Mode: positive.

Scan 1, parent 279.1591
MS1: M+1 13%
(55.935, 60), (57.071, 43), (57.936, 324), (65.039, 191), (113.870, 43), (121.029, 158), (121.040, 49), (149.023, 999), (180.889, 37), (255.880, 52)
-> [M+H]+ of C16H22O4: Dibutyl phthalate, CCCCOC(=O)c1ccccc1C(=O)OCCCC, or an isomer much like it. Confidence 0.91. Eluted at 0.7 min. Collision energy 60.

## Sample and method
Sample origin: Rattus norvegicus
Mass spectrometer: Thermo Q Exactive Orbitrap
Dose: 0.315 g/kg body weight
Material: feces
Time: 2 weeks
Health: CCl4-induced liver fibrosis
Treatment: Rhododendron molle extract
Data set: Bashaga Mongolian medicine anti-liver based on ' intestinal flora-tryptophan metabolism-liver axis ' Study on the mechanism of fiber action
